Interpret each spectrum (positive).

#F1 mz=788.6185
strong (>30%): 184.0732
medium (5-30%): 125.0033 185.0767 186.0713 350.2741 350.3036 [C22H40NO2+] 785.5977 785.6536 786.5964
weak (<5%): 133.0658 175.1469 [C13H19+] 179.1865 223.0539 258.2743 312.1638 337.2807 435.7688 456.2188 461.3767 465.8848 466.1683 502.8316 504.9178 507.3893 509.2918 586.1705 605.5532 786.4536
Interpretation: Fragments are those of a phosphatidylcholine. Mass fits PC 36:1, C44H86NO8P, as [M+H]+. Observed at 12.1 min.

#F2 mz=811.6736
strong (>30%): 184.0726 [C5H15NO4P+]
medium (5-30%): 124.9963 [C4HN2O3+] 135.0082 156.9983 173.0829 226.9559 273.2243 386.9812 440.8354 472.8914 479.7191 513.0401 545.7814 552.3146 579.7845 592.0734 625.9484 644.0218 645.4772 664.9005 665.3829 696.8771 726.9677 741.9235 768.1660 787.8832 807.9295 811.6727 [precursor]
Interpretation: Fragments are those of a sphingomyelin. Mass fits SM 42:3;O2, C47H91N2O6P, as [M+H]+. Observed at 10.0 min.

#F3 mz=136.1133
strong (>30%): 121.0889 136.1116 [precursor]
medium (5-30%): 91.0531 [C7H7+] 93.0561 106.0618 108.0820 [C7H10N+] 120.0790 [C8H10N+] 122.0895 123.0238 124.0790 134.0974
Interpretation: The ion is C9H14N+. Likely class: Pyridines and derivatives. Observed at 11.1 min.

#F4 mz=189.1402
strong (>30%): 189.1397 [precursor]
medium (5-30%): 118.9676 119.9616 128.9634 134.0956 [C9H12N+] 135.1007 148.1108 [C10H14N+] 149.1189 150.1262 [C10H16N+] 160.1132 [C11H14N+] 173.1248 174.1157
Interpretation: The ion is C12H17N2+. Observed at 13.0 min.

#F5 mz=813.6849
strong (>30%): 184.0736
medium (5-30%): 172.1168 185.0776 439.1335 440.1349 441.1282 441.2957 443.1276 444.1355 811.6712 813.6824 [precursor]
weak (<5%): 116.0522 173.1162 [C9H17O3+] 187.0853 232.9248 236.0423 262.9925 270.9734 305.8667 393.0590 397.0883 414.0933 435.9998 440.8647 474.1170 684.8565 730.7287 796.6948
Interpretation: Lipid: SM 42:2;O2 (C47H93N2O6P, [M+H]+). Observed at 12.0 min.

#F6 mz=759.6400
strong (>30%): 184.0727 [C5H15NO4P+] 759.6310 [precursor]
medium (5-30%): 158.9670 185.0764 217.9622 226.9467 236.2045 251.1614 265.2469 292.9402 303.0298 342.2994 [C20H40NO3+] 361.2256 390.2886 391.2958 400.2235 404.3429 426.1265 431.1533 434.9012 446.9278 473.0906 553.2646 615.2842 617.5818 650.8531 718.5678 722.4723
Interpretation: Lipid: SM 38:1;O2 (C43H87N2O6P, [M+H]+). Observed at 12.1 min.

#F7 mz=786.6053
strong (>30%): 184.0734
medium (5-30%): 184.1064 185.0774 244.9675 254.0521 487.4034 602.5183 696.8922 743.5770 786.5972 [precursor]
weak (<5%): 150.1277 [C10H16N+] 151.1340 174.9519 187.0171 200.9460 250.1749 264.2621 335.2587 341.3056 350.3069 [C22H40NO2+] 377.1354 387.9014 441.2362 502.8044 579.5492 651.8427 717.0419 748.4855
Interpretation: Fragments are those of a phosphatidylcholine. Mass fits PC 36:2, C44H84NO8P, as [M+H]+. Observed at 12.3 min.

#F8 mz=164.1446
strong (>30%): 134.0963 [C9H12N+] 135.1045 164.1436
medium (5-30%): 120.0779 136.1096 148.1120 [C10H14N+] 149.1203
weak (<5%): 91.0532 [C7H7+] 105.0476 107.0728 110.0630 121.0847 122.0921 126.9734 133.0040 133.0890 146.0738 146.1027 150.1281 [C10H16N+] 151.1270 153.0861 162.1064 162.1367
Interpretation: Likely formula C11H17N ([M+H]+, ion C11H18N+). Likely class: Pyridines and derivatives. Observed at 14.0 min.

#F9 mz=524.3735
strong (>30%): 184.0735 524.3694 [precursor]
medium (5-30%): 94.0745 104.1065 [C5H14NO+] 125.0031 145.0172 166.0601 185.0797 224.9483 240.0987 282.0012 289.9334 341.3035 [C21H41O3+] 476.5728 502.2071
weak (<5%): 98.9819 105.1084 165.0793 218.9180 258.1166 263.2346 [C18H31O+] 290.1469 311.8931 332.1071 381.2009 [C17H34O7P+] 439.2948 [C25H44O4P+] 441.8764 501.3557
Interpretation: lysophosphatidylcholine; LPC 18:0; C26H54NO7P; [M+H]+. Observed at 10.1 min.

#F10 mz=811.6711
strong (>30%): 184.0732
medium (5-30%): 104.1095 124.9986 135.0036 167.0027 169.0148 185.0762 216.1034 [C13H14NO2+] 234.0713 270.9789 273.0435 308.0286 341.3465 435.1627 440.1255 445.2171 494.9932 554.4590 [C29H65NO6P+] 555.9502 608.8638 637.3173 652.6670 [C46H86N+] 706.2655 720.8850 731.7621 808.5012 808.5654 811.6772
Interpretation: Level 3: SM 42:3;O2 | C47H91N2O6P | [M+H]+. Observed at 10.5 min.

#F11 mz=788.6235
strong (>30%): 184.0737 786.6398
medium (5-30%): 124.9985 [C2H6O4P+] 125.1321 [C9H17+] 166.0601 211.0399 [C13H7O3+] 286.2414 312.9907 363.2672 376.9001 439.1322 452.8458 482.9371 506.3142 513.3422 522.2454 580.9353 596.7703 603.5227 603.6793 [C43H87+] 605.3527 605.6025 634.8527 679.8710 703.8029 761.1769 785.3660 785.6703
Interpretation: [M+H]+ of PC 36:1, C44H86NO8P (rule-based lipid annotation). Observed at 11.3 min.

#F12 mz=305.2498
strong (>30%): 91.0512 95.0867 [C7H11+] 105.0701 [C8H9+] 121.1043 127.0786 129.0763 135.1151 [C10H15+] 143.0919 147.0783 [C10H11O+] 147.1154 [C11H15+] 161.1322 [C12H17+] 163.1497 [C12H19+] 175.1127 [C12H15O+] 179.1013 189.1625 [C14H21+] 190.1300 221.1510 [C14H21O2+] 235.1654 236.1728 245.2195 260.2145 269.2274 [C20H29+] 288.2488
medium (5-30%): 93.0695 [C7H9+] 137.1282 156.0869 161.0968 [C11H13O+] 167.1467
Interpretation: The ion is C20H33O2+. Observed at 11.8 min.

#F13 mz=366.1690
strong (>30%): 199.1808 [C11H23N2O+]
medium (5-30%): 130.1575 [C8H20N+] 143.1176 [C7H15N2O+] 194.0094 [C9H8NS2+] 196.0051 200.1832 237.0146 [C10H9N2OS2+] 238.0197 366.1652 [precursor]
weak (<5%): 144.1176 160.0201 165.9825 167.9926 170.9661 177.1598 184.0896 195.0134 199.8687 239.0184 282.2856 313.9916 319.9690 321.2126 321.8943 341.2326 345.2589 348.0751 358.8091
Interpretation: Likely formula C18H27N3OS2 ([M+H]+, ion C18H28N3OS2+). Likely class: Benzothiazoles. Observed at 9.5 min.

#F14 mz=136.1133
strong (>30%): 121.0884 136.1125 [precursor]
medium (5-30%): 106.0660 [C7H8N+] 107.0047 107.0789 108.0821 [C7H10N+] 117.0715 119.0696 122.0897 132.0782
weak (<5%): 134.0984
Interpretation: The ion is C9H14N+. Observed at 10.1 min.

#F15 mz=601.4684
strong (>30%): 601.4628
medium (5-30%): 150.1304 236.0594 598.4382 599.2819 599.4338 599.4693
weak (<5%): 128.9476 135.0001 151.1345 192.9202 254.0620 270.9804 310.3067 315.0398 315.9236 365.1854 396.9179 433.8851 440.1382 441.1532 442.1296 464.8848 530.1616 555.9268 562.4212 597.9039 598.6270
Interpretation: No annotation. Observed at 13.4 min.

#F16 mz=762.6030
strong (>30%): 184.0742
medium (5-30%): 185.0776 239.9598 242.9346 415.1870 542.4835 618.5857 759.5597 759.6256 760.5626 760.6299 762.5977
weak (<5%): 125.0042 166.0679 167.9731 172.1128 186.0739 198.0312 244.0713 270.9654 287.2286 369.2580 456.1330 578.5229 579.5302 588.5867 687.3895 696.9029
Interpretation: Level 3: PC 34:0 | C42H84NO8P | [M+H]+. Only the total of carbons and double bonds is known. Observed at 12.6 min.

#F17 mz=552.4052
strong (>30%): 184.0734 552.4014 [precursor]
medium (5-30%): 104.1058 [C5H14NO+] 111.0422 [C6H7O2+] 124.9976 [C2H6O4P+] 135.0036 185.0738 226.9558 250.1721 258.1034 287.1446 288.1842 303.1476 318.7171 373.9850 391.0597 394.8865 431.9761 442.1444 472.9955 488.4196 491.3577 506.8878 531.6290 548.4910 549.2976 549.9995 550.1655
Interpretation: [M+H]+ of LPC 20:0, C28H58NO7P (rule-based lipid annotation). Observed at 10.4 min.

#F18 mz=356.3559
strong (>30%): 356.3521 [precursor]
medium (5-30%): 338.3407 [C22H44NO+] 339.3260 [C22H43O2+]
weak (<5%): 95.0838 [C7H11+] 109.0989 125.1232 126.0085 129.0832 131.0897 137.1300 154.1239 [C9H16NO+] 155.1262 156.1765 175.1522 177.9606 179.1801 [C13H23+] 180.0775 294.1916 295.2974 [C20H39O+] 300.2956 314.3513 316.9855 331.3038 332.3103 340.3337 341.3464 349.3161 354.2953
Interpretation: Likely formula C22H45NO2 ([M+H]+, ion C22H46NO2+). Observed at 12.9 min.
Ranked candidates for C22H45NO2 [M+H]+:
  0.31 Arachidoyl Ethanolamide, CCCCCCCCCCCCCCCCCCCC(=O)NCCO
  0.69 not listed

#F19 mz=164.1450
strong (>30%): 134.0960 [C9H12N+] 135.1039 164.1436 [precursor]
medium (5-30%): 93.0695 [C7H9+] 120.0813 [C8H10N+] 121.0867 133.0888 136.1079 148.1129 [C10H14N+] 149.1204 162.1239
weak (<5%): 106.0660 [C7H8N+] 122.0897 137.1067 147.0783
Interpretation: Likely formula C11H17N ([M+H]+, ion C11H18N+). Likely class: Pyridines and derivatives. Observed at 13.0 min.

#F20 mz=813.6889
strong (>30%): 184.0735
medium (5-30%): 124.9977 185.0782 194.1105 207.9978 [C5H7NO6P+] 226.9467 270.9821 278.9150 299.0071 300.9892 339.1988 427.8907 437.9861 507.3133 512.3057 557.2084 596.7606 610.8640 683.8881 767.0027 782.4684 811.6740 813.6820 [precursor]
weak (<5%): 161.1120 264.2592 321.1233 632.6432 641.8621
Interpretation: Fragments are those of a sphingomyelin. Mass fits SM 42:2;O2, C47H93N2O6P, as [M+H]+. Observed at 10.9 min.

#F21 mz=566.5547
strong (>30%): 282.2791 [C18H36NO+] 300.2897 [C18H38NO2+] 310.3088 [C20H40NO+] 328.3209 [C20H42NO2+]
medium (5-30%): 136.1113 [C9H14N+] 138.0966 150.1285 [C10H16N+] 151.9747 158.9626 167.9893 226.9502 229.1046 250.1690 265.9639 283.2361 283.2816 284.2670 301.2929 311.3121 329.3215 493.5617 494.5836 523.4004 525.3976 527.4407 531.5741 564.5554 566.5621
Interpretation: Likely formula C36H71NO3 ([M+H]+, ion C36H72NO3+). Observed at 14.0 min.
Ranked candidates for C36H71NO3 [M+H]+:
  0.08 CCCCCCCCCCCCCCCCCC(=O)NCCOC(=O)CCCCCCCCCCCCCCC (in silico)
  0.06 CCCCCCCCCCCCCCCCCC(=O)OCCNC(=O)CCCCCCCCCCCCCCC (in silico)
  0.05 N-hexadecanoyl-N-(2-hydroxyethyl)octadecanamide, CCCCCCCCCCCCCCCCCC(=O)N(CCO)C(=O)CCCCCCCCCCCCCCC
  0.81 not listed

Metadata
Source given for the study: mixed oral bacterial isolates
MS platform: maXis
Material: biofilm extract
Title: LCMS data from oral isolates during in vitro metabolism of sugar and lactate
